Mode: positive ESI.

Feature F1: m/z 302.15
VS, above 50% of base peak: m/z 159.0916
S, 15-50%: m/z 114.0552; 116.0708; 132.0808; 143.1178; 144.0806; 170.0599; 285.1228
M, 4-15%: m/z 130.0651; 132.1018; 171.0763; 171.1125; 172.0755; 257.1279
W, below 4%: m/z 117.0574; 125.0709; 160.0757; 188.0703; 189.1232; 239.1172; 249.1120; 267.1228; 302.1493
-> C16H19N3O3, [M+H]+: trp-pro or an isomer (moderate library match). NC(Cc1c[nH]c2ccccc12)C(=O)N1CCCC1C(=O)O. Class: Organic acids and derivatives > Carboxylic acids and derivatives. Retention 2.0 min.
Fragment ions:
- 302.1493 = C16H20N3O3+ precursor
- 285.1228 = C16H17N2O3+ (loss of NH3)
- 257.1279 = C15H17N2O2+ (loss of CH3NO)
- 170.0599 = C11H8NO+
- 159.0916 = C10H11N2+
- 144.0806 = C10H10N+
- 132.0808 = C9H10N+

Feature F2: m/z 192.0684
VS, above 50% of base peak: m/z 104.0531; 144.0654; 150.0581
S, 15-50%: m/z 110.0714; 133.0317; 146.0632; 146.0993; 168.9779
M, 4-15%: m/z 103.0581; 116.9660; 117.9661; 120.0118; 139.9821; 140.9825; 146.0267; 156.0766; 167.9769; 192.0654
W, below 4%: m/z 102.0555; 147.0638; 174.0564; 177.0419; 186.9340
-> Tentative: N-acetyl-dl-methionine (C7H13NO3S, [M+H]+), C(C)(O)=NC(CCSC)C(=O)O, or a close isomer. Alternative with the same formula: CCCC(=O)NC(CS)C(=O)O. (Carboxylic acids and derivatives). Retention 0.6 min.
Fragment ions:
- 150.0581 = C5H12NO2S+ (loss of C2H2O)
- 146.0632 = C6H12NOS+ (loss of CH2O2)
- 144.0654 = C6H10NO3+ (loss of CH4S)
- 133.0317 = C5H9O2S+ (loss of C2H5NO)
- 104.0531 = C4H10NS+ (loss of C3H4O3)
- 102.0555 = C4H8NO2+ (loss of C3H6OS)

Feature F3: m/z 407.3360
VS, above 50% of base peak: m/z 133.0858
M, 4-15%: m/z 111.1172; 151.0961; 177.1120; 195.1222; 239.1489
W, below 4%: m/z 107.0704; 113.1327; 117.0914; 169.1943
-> Tentative: Laureth-5 (C22H46O6, [M+H]+), CCCCCCCCCCCCOCCOCCOCCOCCOCCO, or a close isomer. Chain isomers are possible. (Organic oxygen compounds > Organooxygen compounds). Retention 5.8 min.
Fragment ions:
- 239.1489 = C10H23O6+
- 195.1222 = C8H19O5+
- 169.1943 = C12H25+
- 151.0961 = C6H15O4+
- 117.0914 = C6H13O2+
- 113.1327 = C8H17+
- 111.1172 = C8H15+

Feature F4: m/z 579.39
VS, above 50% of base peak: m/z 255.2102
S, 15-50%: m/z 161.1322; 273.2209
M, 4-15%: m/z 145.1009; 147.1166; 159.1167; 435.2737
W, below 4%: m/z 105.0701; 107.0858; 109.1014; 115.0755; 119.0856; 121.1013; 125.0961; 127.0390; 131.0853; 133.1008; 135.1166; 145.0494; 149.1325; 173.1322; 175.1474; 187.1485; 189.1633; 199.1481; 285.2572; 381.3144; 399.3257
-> [M+H]+ of C33H54O8. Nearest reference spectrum Timosaponin a1, OCC1OC(OC2CCC3(C)C(CCC4C3CCC3(C)C4CC4OC5(CCC(C)CO5)C(C)C43)C2)C(O)C(O)C1O; the fit is partial, so an isomer is as likely. Compound class: Lipids and lipid-like molecules / Steroids and steroid derivatives. Retention 4.9 min.
Fragment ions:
- 435.2737 = C25H39O6+
- 285.2572 = C21H33+
- 273.2209 = C19H29O+
- 255.2102 = C19H27+
- 173.1322 = C13H17+
- 161.1322 = C12H17+
- 159.1167 = C12H15+
- 147.1166 = C11H15+
- 145.1009 = C11H13+
- 145.0494 = C6H9O4+
- 133.1008 = C10H13+
- 131.0853 = C10H11+
- 127.0390 = C6H7O3+
- 115.0755 = C6H11O2+
- 107.0858 = C8H11+
- 105.0701 = C8H9+

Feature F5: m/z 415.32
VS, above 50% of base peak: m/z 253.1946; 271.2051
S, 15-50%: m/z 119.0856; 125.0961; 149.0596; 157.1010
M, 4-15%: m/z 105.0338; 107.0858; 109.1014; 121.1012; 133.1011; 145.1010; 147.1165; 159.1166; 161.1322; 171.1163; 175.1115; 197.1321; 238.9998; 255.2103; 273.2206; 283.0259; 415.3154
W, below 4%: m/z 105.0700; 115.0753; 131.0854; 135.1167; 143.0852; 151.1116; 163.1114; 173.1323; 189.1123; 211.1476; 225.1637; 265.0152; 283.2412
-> Putatively diosgenin (C27H42O3, [M+H]+): CC12CCC(O)CC1=CCC1C2CCC2(C)C1CC1OC3(CCC(C)CO3)C(C)C12. Compound class: Lipids and lipid-like molecules / Prenol lipids. Retention 4.8 min.
Fragment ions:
- 283.2412 = C21H31+
- 271.2051 = C19H27O+
- 253.1946 = C19H25+
- 225.1637 = C17H21+
- 211.1476 = C16H19+
- 197.1321 = C15H17+
- 175.1115 = C12H15O+
- 173.1323 = C13H17+
- 171.1163 = C13H15+
- 163.1114 = C11H15O+
- 161.1322 = C12H17+
- 159.1166 = C12H15+
- 157.1010 = C12H13+
- 151.1116 = C10H15O+
- 147.1165 = C11H15+
- 145.1010 = C11H13+
- 135.1167 = C10H15+
- 133.1011 = C10H13+
- 131.0854 = C10H11+
- 125.0961 = C8H13O+
- 119.0856 = C9H11+
- 115.0753 = C6H11O2+
- 109.1014 = C8H13+
- 107.0858 = C8H11+

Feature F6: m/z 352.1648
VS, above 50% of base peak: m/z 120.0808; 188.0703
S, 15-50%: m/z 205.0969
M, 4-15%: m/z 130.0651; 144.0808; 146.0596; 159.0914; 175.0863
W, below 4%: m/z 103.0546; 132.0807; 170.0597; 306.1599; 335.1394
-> C20H21N3O3, seen as [M+H]+. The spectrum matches H-phe-trp-oh, c1[nH]c2ccccc2c1CC(NC(=O)C(N)Cc1ccccc1)C(=O)O (MSI level 2). Class: Carboxylic acids and derivatives. Retention 2.5 min.
Fragment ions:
- 306.1599 = C19H20N3O+ (loss of CH2O2)
- 205.0969 = C11H13N2O2+
- 188.0703 = C11H10NO2+
- 175.0863 = C10H11N2O+
- 159.0914 = C10H11N2+ tryptophan immonium
- 146.0596 = C9H8NO+
- 130.0651 = C9H8N+ indolylmethyl (quinolinium)
- 120.0808 = C8H10N+ phenylalanine immonium
- 103.0546 = C8H7+

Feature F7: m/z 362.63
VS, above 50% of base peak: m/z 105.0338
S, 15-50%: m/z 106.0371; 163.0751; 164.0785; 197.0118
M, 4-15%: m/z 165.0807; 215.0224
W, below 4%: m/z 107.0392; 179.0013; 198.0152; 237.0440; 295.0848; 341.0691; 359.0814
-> Unassigned. Retention 5.3 min.

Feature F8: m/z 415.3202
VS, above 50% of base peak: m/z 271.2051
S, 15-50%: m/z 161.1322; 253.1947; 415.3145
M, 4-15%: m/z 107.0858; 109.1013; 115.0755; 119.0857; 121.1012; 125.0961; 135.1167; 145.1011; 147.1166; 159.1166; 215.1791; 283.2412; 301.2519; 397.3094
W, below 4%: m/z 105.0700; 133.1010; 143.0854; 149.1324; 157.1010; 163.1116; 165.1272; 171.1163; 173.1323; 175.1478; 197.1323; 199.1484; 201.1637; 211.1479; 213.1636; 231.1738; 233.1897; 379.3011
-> Level 3: C27H42O3 | [M+H]+ | diosgenin or isomer | CC1CCC2(OC1)OC1CC3C4CC=C5CC(O)CCC5(C)C4CCC3(C)C1C2C. (Prenol lipids). Retention 4.4 min.
Fragment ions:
- 283.2412 = C21H31+
- 271.2051 = C19H27O+
- 253.1947 = C19H25+
- 213.1636 = C16H21+
- 211.1479 = C16H19+
- 197.1323 = C15H17+
- 173.1323 = C13H17+
- 171.1163 = C13H15+
- 163.1116 = C11H15O+
- 161.1322 = C12H17+
- 159.1166 = C12H15+
- 157.1010 = C12H13+
- 149.1324 = C11H17+
- 147.1166 = C11H15+
- 145.1011 = C11H13+
- 135.1167 = C10H15+
- 133.1010 = C10H13+
- 125.0961 = C8H13O+
- 119.0857 = C9H11+
- 115.0755 = C6H11O2+
- 109.1013 = C8H13+
- 107.0858 = C8H11+

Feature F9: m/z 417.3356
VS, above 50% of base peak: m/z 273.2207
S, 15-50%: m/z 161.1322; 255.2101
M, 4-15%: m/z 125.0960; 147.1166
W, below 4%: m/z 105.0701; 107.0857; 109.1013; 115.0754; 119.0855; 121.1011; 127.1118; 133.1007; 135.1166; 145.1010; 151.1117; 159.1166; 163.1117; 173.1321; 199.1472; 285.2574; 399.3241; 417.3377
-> [M+H]+, C27H44O3, CC1CCC2(OC1)OC1CC3C4CCC5CC(O)CCC5(C)C4CCC3(C)C1C2C, Tigogenin [level 2]. (Prenol lipids). Retention 4.8 min.
Fragment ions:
- 417.3377 = C27H45O3+ precursor
- 285.2574 = C21H33+
- 273.2207 = C19H29O+
- 255.2101 = C19H27+
- 173.1321 = C13H17+
- 161.1322 = C12H17+
- 159.1166 = C12H15+
- 147.1166 = C11H15+
- 145.1010 = C11H13+
- 135.1166 = C10H15+
- 133.1007 = C10H13+
- 125.0960 = C8H13O+
- 115.0754 = C6H11O2+
- 109.1013 = C8H13+
- 105.0701 = C8H9+

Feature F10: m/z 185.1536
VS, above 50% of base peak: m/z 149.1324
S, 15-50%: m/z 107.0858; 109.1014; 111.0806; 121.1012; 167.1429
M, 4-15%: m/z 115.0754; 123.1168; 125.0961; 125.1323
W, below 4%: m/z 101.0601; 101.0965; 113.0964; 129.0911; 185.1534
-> Level 3: C11H20O2 | [M+H]+ | gamma-Undecalactone or isomer | CCCCCCCC1CCC(=O)O1 Ambiguous: delta-Undecalactone (CCCCCCC1CCCC(=O)O1) fits too. Belongs to Organoheterocyclic compounds / Lactones. Retention 5.5 min.
Fragment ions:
- 185.1534 = C11H21O2+ precursor
- 167.1429 = C11H19O+ (loss of H2O)
- 149.1324 = C11H17+ (loss of 2 H2O)
- 129.0911 = C7H13O2+ (loss of C4H8)
- 125.1323 = C9H17+ (loss of C2H4O2)
- 123.1168 = C9H15+ (loss of C2H6O2)
- 115.0754 = C6H11O2+ (loss of C5H10)
- 111.0806 = C7H11O+ (loss of C4H10O)
- 109.1014 = C8H13+ (loss of C3H8O2)
- 107.0858 = C8H11+ (loss of C3H10O2)
- 101.0601 = C5H9O2+ (loss of C6H12)

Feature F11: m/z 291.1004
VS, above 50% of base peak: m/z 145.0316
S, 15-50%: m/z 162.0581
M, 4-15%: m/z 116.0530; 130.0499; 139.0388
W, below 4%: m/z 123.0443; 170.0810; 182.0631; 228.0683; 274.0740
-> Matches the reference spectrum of Glutamyl-S-allylcysteine. Formula C11H18N2O5S, ion [M+H]+, structure C=CCSCC(NC(=O)CCC(N)C(=O)O)C(=O)O. (Organic acids and derivatives / Carboxylic acids and derivatives). Retention 0.5 min.
Fragment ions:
- 274.0740 = C11H16NO5S+ (loss of NH3)
- 228.0683 = C10H14NO3S+ (loss of CH5NO2)
- 162.0581 = C6H12NO2S+
- 145.0316 = C6H9O2S+
- 130.0499 = C5H8NO3+
- 116.0530 = C5H10NS+

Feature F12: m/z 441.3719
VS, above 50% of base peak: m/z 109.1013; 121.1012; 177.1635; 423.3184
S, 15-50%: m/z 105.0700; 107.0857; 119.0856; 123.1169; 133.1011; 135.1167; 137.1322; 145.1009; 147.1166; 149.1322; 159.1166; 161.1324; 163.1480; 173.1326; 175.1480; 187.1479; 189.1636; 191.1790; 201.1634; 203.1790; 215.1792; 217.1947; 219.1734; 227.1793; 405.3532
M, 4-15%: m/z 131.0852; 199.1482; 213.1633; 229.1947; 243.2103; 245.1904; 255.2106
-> Level 3: C30H48O2 | [M+H]+ | Soyaspongenol C or isomer | CC1(C)C=CC2(C)CCC3(C)C(=CCC4C5(C)CCC(O)C(C)(CO)C5CCC43C)C2C1 Ambiguous: 22-Hydoxy-2-hopen-1-one (CC(C)(O)C1CCC2(C)C1CCC1(C)C2CCC2C3(C)C(=O)C=CC(C)(C)C3CCC21C) fits too. Class: Lipids and lipid-like molecules / Prenol lipids. Retention 6.7 min.
Fragment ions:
- 255.2106 = C19H27+
- 229.1947 = C17H25+
- 227.1793 = C17H23+
- 219.1734 = C15H23O+
- 217.1947 = C16H25+
- 215.1792 = C16H23+
- 213.1633 = C16H21+
- 203.1790 = C15H23+
- 201.1634 = C15H21+
- 199.1482 = C15H19+
- 191.1790 = C14H23+
- 189.1636 = C14H21+
- 187.1479 = C14H19+
- 177.1635 = C13H21+
- 175.1480 = C13H19+
- 173.1326 = C13H17+
- 163.1480 = C12H19+
- 161.1324 = C12H17+
- 159.1166 = C12H15+
- 149.1322 = C11H17+
- 147.1166 = C11H15+
- 145.1009 = C11H13+
- 137.1322 = C10H17+
- 135.1167 = C10H15+
- 133.1011 = C10H13+
- 131.0852 = C10H11+
- 123.1169 = C9H15+
- 119.0856 = C9H11+
- 109.1013 = C8H13+
- 107.0857 = C8H11+
- 105.0700 = C8H9+

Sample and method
The study covers: Homo sapiens, Felis catus
MS platform: qExactive
Preparation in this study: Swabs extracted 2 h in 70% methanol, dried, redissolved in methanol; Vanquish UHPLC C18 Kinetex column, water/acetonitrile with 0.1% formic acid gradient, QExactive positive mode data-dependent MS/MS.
Extract: 70% methanol swab extract
Method: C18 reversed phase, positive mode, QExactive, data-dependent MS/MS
Dataset: Fermentation Festival Samples GNPS
Tags: Fermentation
